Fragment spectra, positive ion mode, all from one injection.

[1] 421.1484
strong (>30%): 89.0603 [C4H9O2+] 103.0393 [C4H7O3+] 124.9999 [C2H6O4P+] 169.0262 [C4H10O5P+]
medium (5-30%): 87.0454 121.0655 [C8H9O+] 133.0879 213.0547 [C13H9O3+] 301.1067 [C10H22O8P+ (C4H8O4 lost)] 375.1461 376.9058 377.1828
weak (<5%): 257.0811 305.1567
ID: Likely formula C14H29O12P ([M+H]+, ion C14H30O12P+). Likely class: Organic phosphoric acids and derivatives. Eluted at 81 s.
Possible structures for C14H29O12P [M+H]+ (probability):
O=C(O)COCCOCCOCCOCCOCCOCCOP(=O)(O)O (in silico): 0.19
other: 0.81

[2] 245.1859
strong (>30%): 228.1592 [C12H22NO3+ (NH3 lost)] 245.1856 [precursor]
medium (5-30%): 84.0814 [C5H10N+ (C7H15NO3 lost)] 86.0970 [C5H12N+ (C7H13NO3 lost)] 114.0665 124.0870 156.1019 [C8H14NO2+ (C4H11NO lost)] 163.0278 175.0966 209.1649 [C12H21N2O+ (2 H2O lost)] 210.1489 [C12H20NO2+ (H2O + NH3 lost)] 227.1752 [C12H23N2O2+ (H2O lost)] 229.1628
weak (<5%): 181.0387
ID: Likely formula C12H24N2O3 ([M+H]+, ion C12H25N2O3+). Likely class: Fatty Acyls. Eluted at 82 s.
Possible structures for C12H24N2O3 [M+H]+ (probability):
NCCCCNC(=O)CCCCCCC(=O)O (in silico): 0.15
N-(6-aminohexanoyl)-6-aminohexanoic acid, NCCCCCC(=O)NCCCCCC(=O)O: 0.04
other: 0.81

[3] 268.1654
strong (>30%): 95.0608 [C5H7N2+ (C8H15NO3 lost)] 112.0872 [C5H10N3+ (C8H12O3 lost)] 268.1655 [precursor]
medium (5-30%): 81.0704 [C6H9+ (C7H13N3O3 lost)] 86.0978 95.0870 103.0402 109.1027 136.0636 155.1082 156.0788 210.0554 244.8903 250.1566 [C13H20N3O2+ (H2O lost)]
ID: Likely formula C13H21N3O3 ([M+H]+, ion C13H22N3O3+). Eluted at 86 s.
Possible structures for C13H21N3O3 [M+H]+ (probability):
O=C(O)CCCCCCC(=O)NCCc1cnc[nH]1 (in silico): 0.11
other: 0.89

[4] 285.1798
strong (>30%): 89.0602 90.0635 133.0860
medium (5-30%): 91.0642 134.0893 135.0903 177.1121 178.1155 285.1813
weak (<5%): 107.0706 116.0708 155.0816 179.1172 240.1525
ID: Not annotated. Eluted at 91 s.

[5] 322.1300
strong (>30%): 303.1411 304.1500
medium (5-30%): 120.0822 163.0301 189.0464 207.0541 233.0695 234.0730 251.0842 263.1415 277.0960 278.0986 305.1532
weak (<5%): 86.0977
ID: Not annotated. Eluted at 93 s.

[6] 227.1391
strong (>30%): 86.0969 [C5H12N+ (C6H7NO3 lost)] 227.1389 [precursor]
medium (5-30%): 86.0605 [C4H8NO+ (C7H11NO2 lost)] 114.0552 [C5H8NO2+ (C6H11NO lost)] 199.1440 [C10H19N2O2+ (CO lost)]
weak (<5%): 80.0501 87.1001 105.0703 [C8H9+ (C3H10N2O3 lost)] 114.0664 114.0917 [C6H12NO+ (C5H7NO2 lost)] 116.0709 [C5H10NO2+ (C6H9NO lost)] 121.0648 [C8H9O+ (C3H10N2O2 lost)] 136.1120 200.9179
ID: Likely formula C11H18N2O3 ([M+H]+, ion C11H19N2O3+). Likely class: Carboxylic acids and derivatives. Eluted at 97 s.
Possible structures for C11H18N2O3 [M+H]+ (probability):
CCC(C)C1NC(=O)C2C(O)CCN2C1=O: 0.06
CCC(C)C1NC(=O)C2CC(O)CN2C1=O: 0.05
cyclo(L-Leu-L-4-Hyp), CC(C)CC1NC(=O)C2CC(O)CN2C1=O: 0.05
CC(C)CC1NC(=O)C2C(O)CCN2C1=O: 0.04
CCC(C)C1NC(=O)C2CCC(O)N2C1=O: 0.03
other: 0.77

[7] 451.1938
strong (>30%): 89.0602 [C4H9O2+] 124.9999 [C2H6O4P+] 133.0859 169.0259 [C4H10O5P+] 451.1917 [precursor]
medium (5-30%): 87.0445 [C4H7O2+] 98.9845 [H4O4P+] 177.1120 [C8H17O4+] 213.0520 [C6H14O6P+] 257.0781 [C8H18O7P+ (C8H18O5 lost)] 301.1041 [C10H22O8P+ (C6H14O4 lost)] 331.1723
weak (<5%): 90.0635 327.1385
ID: Likely formula C16H35O12P ([M+H]+, ion C16H36O12P+). Likely class: Organic phosphoric acids and derivatives. Eluted at 97 s.
Possible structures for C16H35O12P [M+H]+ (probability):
O=P(O)(O)OCCOCCOCCOCCOCCOCCOCCOCCO (in silico): 0.10
O=P(O)(OCCOCCOCCOCCO)OCCOCCOCCOCCO (in silico): 0.06
other: 0.84

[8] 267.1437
strong (>30%): 89.0602 [C4H9O2+ (C7H14O5 lost)] 133.0860
medium (5-30%): 87.0446 [C4H7O2+ (C7H16O5 lost)] 177.1122 [C8H17O4+ (C3H6O3 lost)] 207.0094 239.1486 [C10H23O6+ (CO lost)]
weak (<5%): 90.0645 120.0824 121.0843 134.0909 138.0544 151.0965 [C6H15O4+ (C5H8O3 lost)] 218.1021 250.1486
ID: Likely formula C11H22O7 ([M+H]+, ion C11H23O7+). Eluted at 98 s.
Possible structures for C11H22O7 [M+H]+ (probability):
O=COCCOCCOCCOCCOCCO (in silico): 0.11
other: 0.89

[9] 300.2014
strong (>30%): 89.0602 [C4H9O2+] 133.0859 237.0101 283.1747 [C12H27O7+ (NH3 lost)]
medium (5-30%): 81.0704 [C6H9+] 86.0969 90.0635 116.0708 134.0892 157.1334 177.1120 218.9996 284.1278 284.1781
ID: Ion formula C12H30NO7+; adduct and structure open. Likely class: Organooxygen compounds. Eluted at 99 s.

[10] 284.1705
strong (>30%): 89.0602 [C4H9O2+ (C7H17NO5 lost)] 133.0860 239.1487 [C10H23O6+ (CH3NO lost)]
medium (5-30%): 90.0634 116.0708 134.0892 151.0963 [C6H15O4+ (C5H11NO3 lost)] 177.1120 [C8H17O4+ (C3H9NO3 lost)] 195.1226 [C8H19O5+ (C3H7NO2 lost)] 240.1521 267.1436 [C11H23O7+ (NH3 lost)]
weak (<5%): 81.0705 114.0664 117.0549
ID: Likely formula C11H22O7 ([M+NH4]+, ion C11H26NO7+). Eluted at 103 s.
Possible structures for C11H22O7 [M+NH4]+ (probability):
O=COCCOCCOCCOCCOCCO (in silico): 0.21
other: 0.79

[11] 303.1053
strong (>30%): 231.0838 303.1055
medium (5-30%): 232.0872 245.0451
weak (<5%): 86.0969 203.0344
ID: Unassigned. Eluted at 104 s.

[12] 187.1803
strong (>30%): 170.1538 [C10H20NO+ (NH3 lost)] 187.1804 [precursor]
medium (5-30%): 99.0808 [C6H11O+ (C4H12N2 lost)] 171.1573
weak (<5%): 116.1072 128.1071 [C7H14NO+ (C3H9N lost)]
ID: Likely formula C10H22N2O ([M+H]+, ion C10H23N2O+). Likely class: Carboximidic acids and derivatives. Eluted at 104 s.

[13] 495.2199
strong (>30%): 89.0602 [C4H9O2+] 124.9999 [C2H6O4P+] 133.0859 169.0258 [C4H10O5P+] 495.2272
medium (5-30%): 87.0445 [C4H7O2+] 98.9846 [H4O4P+] 177.1146 213.0520 [C6H14O6P+] 257.0782 [C8H18O7P+] 375.1986
weak (<5%): 113.0599 [C6H9O2+] 301.1043 [C10H22O8P+ (C8H18O5 lost)] 371.1638
ID: Likely formula C18H39O13P ([M+H]+, ion C18H40O13P+). Likely class: Organic phosphoric acids and derivatives. Eluted at 105 s.
Possible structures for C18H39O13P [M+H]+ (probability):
O=P(O)(O)OCCOCCOCCOCCOCCOCCOCCOCCOCCO (in silico): 0.19
tris[2-[2-(2-hydroxyethoxy)ethoxy]ethyl] phosphate, O=P(OCCOCCOCCO)(OCCOCCOCCO)OCCOCCOCCO: 0.05
other: 0.76

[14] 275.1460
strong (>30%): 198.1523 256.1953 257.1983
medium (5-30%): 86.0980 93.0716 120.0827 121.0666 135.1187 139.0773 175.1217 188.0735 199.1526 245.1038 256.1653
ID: Unknown. Eluted at 105 s.

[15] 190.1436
strong (>30%): 95.0859 [C7H11+ (C2H9NO3 lost)] 112.1123 [C7H14N+ (C2H6O3 lost)] 130.1226 [C7H16NO+ (C2H4O2 lost)] 172.1329 [C9H18NO2+ (H2O lost)]
medium (5-30%): 88.0397 [C3H6NO2+ (C6H14O lost)] 109.1014 [C8H13+ (CH7NO3 lost)] 113.1156 126.1278 [C8H16N+ (CH2O2 + H2O lost)] 131.1260 137.0959 [C9H13O+ (2 H2O + NH3 lost)] 154.1225 [C9H16NO+ (2 H2O lost)] 161.0645 173.1365 190.1435 [precursor]
ID: Likely formula C9H19NO3 ([M+H]+, ion C9H20NO3+). Likely class: Carboxylic acids and derivatives. Eluted at 105 s.
Possible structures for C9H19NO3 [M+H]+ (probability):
CCCCCC(O)C(N)CC(=O)O (in silico): 0.13
other: 0.87

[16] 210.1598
strong (>30%): 95.0608 [C5H7N2+ (C6H13NO lost)] 112.0872 [C5H10N3+ (C6H10O lost)] 210.1600 [precursor]
medium (5-30%): 96.0639 192.1494 [C11H18N3+ (H2O lost)] 193.1340 [C11H17N2O+ (NH3 lost)]
weak (<5%): 113.0904 162.0216 193.1525
ID: Likely formula C11H19N3O ([M+H]+, ion C11H20N3O+). Likely class: Fatty Acyls. Eluted at 106 s.

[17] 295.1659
strong (>30%): 136.0757 [C8H10NO+ (C7H13NO3 lost)]
medium (5-30%): 86.0969 [C5H12N+] 87.0445 89.0602 91.0547 [C7H7+] 103.0393 119.0493 [C8H7O+ (C7H16N2O3 lost)] 133.0860 137.0791 295.1702
weak (<5%): 121.0649 [C8H9O+ (C7H14N2O3 lost)] 131.0703 273.0182 279.1431
ID: C15H22N2O4, [M+H]+: H-Tyr-Leu-OH or an isomer (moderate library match). CC(C)CC(NC(=O)C(N)Cc1ccc(O)cc1)C(=O)O Alternative with the same formula: H-Tyr-Ile-OH (CCC(C)C(NC(=O)C(N)Cc1ccc(O)cc1)C(=O)O). Compound class: Organic acids and derivatives > Carboxylic acids and derivatives. Eluted at 108 s.

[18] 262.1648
strong (>30%): 116.0708 [C5H10NO2+ (C7H14O3 lost)] 120.0809 [C8H10N+ (C4H14O5 lost)] 184.1331 [C10H18NO2+ (C2H6O3 lost)]
medium (5-30%): 166.1225 [C10H16NO+ (C2H8O4 lost)] 182.1538 [C11H20NO+ (CH4O4 lost)] 185.1366 202.1436 [C10H20NO3+ (C2H4O2 lost)] 226.1435 [C12H20NO3+ (2 H2O lost)] 241.0016 259.0123 262.1647 [precursor]
weak (<5%): 88.0398 [C3H6NO2+ (C9H18O3 lost)] 121.0843 244.1540 [C12H22NO4+ (H2O lost)]
ID: Likely formula C12H23NO5 ([M+H]+, ion C12H24NO5+). Eluted at 110 s.

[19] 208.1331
strong (>30%): 190.1225 [C12H16NO+ (H2O lost)] 208.1330 [precursor]
medium (5-30%): 92.0499 [C6H6N+ (C6H12O2 lost)] 95.0608 191.1259
weak (<5%): 86.0969 87.0445 106.0653 112.0872 121.0650 [C8H9O+ (C4H9NO lost)] 136.0868 149.0598 162.1275 [C11H16N+ (CH2O2 lost)] 184.9691
ID: Ion formula C12H18NO2+; adduct and structure open. Likely class: Pyridines and derivatives. Eluted at 110 s.

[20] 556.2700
strong (>30%): 89.0602 [C4H9O2+] 124.9999 [C2H6O4P+] 133.0859 169.0259 [C4H10O5P+] 539.2457 [C20H44O14P+ (NH3 lost)]
medium (5-30%): 87.0446 [C4H7O2+] 98.9846 [H4O4P+] 177.1146 [C11H15NO+•] 213.0523 [C6H14O6P+] 257.0781 [C8H18O7P+] 301.1048 [C10H22O8P+] 540.2494
weak (<5%): 131.0719 345.1378
ID: Likely formula C20H43O14P ([M+NH4]+, ion C20H47NO14P+). Likely class: Organic phosphoric acids and derivatives. Eluted at 111 s.
Possible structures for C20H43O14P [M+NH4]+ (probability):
O=P(O)(O)OCCOCCOCCOCCOCCOCCOCCOCCOCCOCCO (in silico): 0.14
O=P(O)(OCCOCCOCCOCCOCCO)OCCOCCOCCOCCOCCO (in silico): 0.05
other: 0.81

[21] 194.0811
strong (>30%): 76.0399 [C2H6NO2+ (C8H6O lost)] 91.0547 [C7H7+ (C3H5NO3 lost)]
medium (5-30%): 86.0969 89.0602 92.0580 105.0338 135.0440
weak (<5%): 133.0858 175.1187
ID: Formula C10H11NO3, ion [M+H]+. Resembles Phenylacetylglycine (O=C(O)CN=C(O)Cc1ccccc1) but not peak for peak; possibly an isomer. Eluted at 113 s.

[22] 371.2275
strong (>30%): 89.0602 [C4H9O2+] 133.0859
medium (5-30%): 87.0446 [C4H7O2+] 90.0634 103.0393 [C4H7O3+] 177.1120 [C8H17O4+ (C8H18O5 lost)]
weak (<5%): 134.0893 147.0652 279.1434 371.2274 [precursor]
ID: Ion formula C16H35O9+; adduct and structure open. May be an in-source fragment. Eluted at 114 s.

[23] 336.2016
strong (>30%): 184.1330 [C10H18NO2+ (C5H12O5 lost)] 336.2008 [precursor]
medium (5-30%): 88.0398 [C3H6NO2+] 166.1227 [C10H16NO+ (C5H14O6 lost)] 182.1538 [C11H20NO+ (C4H10O6 lost)] 185.1366 208.1331 [C12H18NO2+ (C3H12O5 lost)] 226.1434 [C12H20NO3+ (C3H10O4 lost)] 258.1695 [C13H24NO4+ (C2H6O3 lost)] 276.1802 [C13H26NO5+ (C2H4O2 lost)] 300.1798 [C15H26NO5+ (2 H2O lost)] 318.1889
weak (<5%): 81.0704 244.1536
ID: Formula only (level 4): C15H29NO7, [M+H]+. Eluted at 114 s.

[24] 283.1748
strong (>30%): 89.0602 [C4H9O2+ (C8H18O5 lost)] 95.0608 133.0859 207.1225 [C9H19O5+ (C3H8O2 lost)]
medium (5-30%): 87.0445 [C4H7O2+ (C8H20O5 lost)] 96.0639 103.0757 [C5H11O2+ (C7H16O5 lost)] 112.0871 114.0664 115.0757 [C6H11O2+ (C6H16O5 lost)] 121.0860 [C5H13O3+ (C7H14O4 lost)] 131.0703 [C6H11O3+ (C6H16O4 lost)] 177.1120 [C8H17O4+ (C4H10O3 lost)]
weak (<5%): 90.0634
ID: Ion formula C12H27O7+; adduct and structure open. May be an in-source fragment. Eluted at 115 s.

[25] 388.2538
strong (>30%): 89.0602 [C4H9O2+ (piece *CCOCCO)] 133.0859
medium (5-30%): 90.0634 134.0892 177.1120 [C8H17O4+ (piece *CCOCCOCCOCCO)] 371.2271 [C16H35O9+ (NH3 lost)] 372.2306
weak (<5%): 87.0446 178.1153 221.1380 283.1747 327.2007
ID: Best structure, with high confidence: Octaethylene glycol, OCCOCCOCCOCCOCCOCCOCCOCCO (C16H34O9, [M+NH4]+). Likely class: Organooxygen compounds. Eluted at 115 s.
Possible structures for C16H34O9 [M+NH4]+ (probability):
Octaethylene glycol, OCCOCCOCCOCCOCCOCCOCCOCCO: 0.91
other: 0.09

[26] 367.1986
strong (>30%): 87.0445 [C4H7O2+] 89.0602 [C4H9O2+] 103.0393 [C4H7O3+]
medium (5-30%): 86.0606 86.0970 105.0713 121.0649 [C8H9O+] 131.0719 133.0858 147.0650 [C6H11O4+]
weak (<5%): 103.0768 104.0427 177.1148 191.0914 [C8H15O5+ (C8H16O4 lost)]
ID: Likely formula C16H30O9 ([M+H]+, ion C16H31O9+). Eluted at 116 s.
Possible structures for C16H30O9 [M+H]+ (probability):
O=C1COCCOCCOCCOCCOCCOCCOCCO1 (in silico): 0.17
other: 0.83

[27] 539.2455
strong (>30%): 89.0602 [C4H9O2+] 124.9999 [C2H6O4P+] 133.0859 169.0259 [C4H10O5P+]
medium (5-30%): 87.0445 [C4H7O2+] 98.9845 [H4O4P+] 177.1120 [C8H17O4+] 213.0519 [C6H14O6P+] 257.0780 [C8H18O7P+] 301.1042 [C10H22O8P+] 419.2248 539.2454 [precursor]
weak (<5%): 345.1297 [C12H26O9P+ (C8H18O5 lost)] 420.2289
ID: Likely formula C20H43O14P ([M+H]+, ion C20H44O14P+). Likely class: Organic phosphoric acids and derivatives. Eluted at 116 s.
Possible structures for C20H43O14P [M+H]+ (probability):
O=P(O)(O)OCCOCCOCCOCCOCCOCCOCCOCCOCCOCCO (in silico): 0.09
O=P(O)(OCCOCCOCCOCCOCCO)OCCOCCOCCOCCOCCO (in silico): 0.08
other: 0.83

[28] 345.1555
strong (>30%): 110.0715 [C5H8N3+] 156.0766 [C6H10N3O2+ (C11H11NO2 lost)] 275.1096 345.1548 [precursor]
medium (5-30%): 86.0968 [C5H12N+] 89.0602 105.0701 [C8H9+] 111.0748 133.0859 157.0808 190.0858 [C11H12NO2+ (C6H9N3O2 lost)] 224.0662 [C9H10N3O4+ (C8H11N lost)] 299.1497 [C16H19N4O2+ (CH2O2 lost)]
weak (<5%): 129.1022 [C6H13N2O+]
ID: Likely formula C17H20N4O4 ([M+H]+, ion C17H21N4O4+). Eluted at 117 s.
Possible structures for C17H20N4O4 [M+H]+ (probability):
O=C(CC(=O)NC(Cc1cnc[nH]1)C(=O)O)NCCc1ccccc1 (in silico): 0.22
other: 0.78

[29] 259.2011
strong (>30%): 242.1746 [C13H24NO3+ (NH3 lost)] 259.2013 [precursor]
medium (5-30%): 120.0809 [C8H10N+ (C5H17NO3 lost)] 170.1174 [C9H16NO2+ (C4H11NO lost)] 189.1120 223.1802 [C13H23N2O+ (2 H2O lost)] 224.1638 [C13H22NO2+ (H2O + NH3 lost)] 241.1907 [C13H25N2O2+ (H2O lost)] 243.1783
weak (<5%): 86.0605 [C4H8NO+ (C9H19NO2 lost)] 89.1078 [C4H13N2+ (C9H14O3 lost)] 125.0961 [C8H13O+ (C5H14N2O2 lost)] 152.1069 224.1837
ID: Likely formula C13H26N2O3 ([M+H]+, ion C13H27N2O3+). Likely class: Fatty Acyls. Eluted at 118 s.
Possible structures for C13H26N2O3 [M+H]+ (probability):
NCCCCNC(=O)CCCCCCCC(=O)O (in silico): 0.18
other: 0.82

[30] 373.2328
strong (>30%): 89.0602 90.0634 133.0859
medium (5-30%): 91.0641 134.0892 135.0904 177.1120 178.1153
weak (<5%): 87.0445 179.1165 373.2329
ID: No confident match or formula. Eluted at 118 s.

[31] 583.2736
strong (>30%): 89.0602 [C4H9O2+] 124.9999 [C2H6O4P+] 133.0859 169.0258 [C4H10O5P+]
medium (5-30%): 87.0445 [C4H7O2+] 98.9856 113.0602 [C6H9O2+] 177.1122 [C8H17O4+] 213.0522 [C6H14O6P+] 257.0781 [C8H18O7P+] 301.1044 [C10H22O8P+] 463.2497
weak (<5%): 393.2168 394.2132
ID: Likely formula C22H47O15P ([M+H]+, ion C22H48O15P+). Likely class: Organic phosphoric acids and derivatives. Eluted at 119 s.
Possible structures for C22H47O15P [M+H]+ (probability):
O=P(O)(O)OCCOCCOCCOCCOCCOCCOCCOCCOCCOCCOCCO (in silico): 0.20
other: 0.80

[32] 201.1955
strong (>30%): 86.0969 [C5H12N+ (piece *CCCCCN)] 184.1694 [C11H22NO+ (NH3 lost)] 201.1959 [precursor]
medium (5-30%): 87.1001 99.0808 [C6H11O+ (piece *C(=O)CCCCC)] 103.1232 [C5H15N2+ (piece *NCCCCCN)] 184.1340 185.1730
weak (<5%): 85.0653 128.1069 [C7H14NO+ (piece *CNC(=O)CCCCC)] 183.1491
ID: Level 2: C11H24N2O | [M+H]+ | CCCCCC(=O)NCCCCCN. Eluted at 120 s.

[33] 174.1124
strong (>30%): 86.0969 [C5H12N+ (C3H4O3 lost)] 132.1018 [C6H14NO2+ (C2H2O lost)]
medium (5-30%): 87.1001 128.1070 [C7H14NO+ (CH2O2 lost)]
weak (<5%): 129.1105 133.1053 146.0598
ID: Level 2: N-acetyl-l-leucine | C8H15NO3 | [M+H]+ | CC(=O)NC(CC(C)C)C(=O)O Regioisomers cannot be ruled out by MS2. Eluted at 122 s.

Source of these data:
Source: Homo sapiens
MS platform: Q Exactive
Preparation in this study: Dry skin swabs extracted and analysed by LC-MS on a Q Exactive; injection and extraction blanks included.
Clinical group: post rupture
Time: 16 days since placement
Material: skin swab, left hip (dry swab)
Data set: Swabs from Forensics Body Decomposition Project
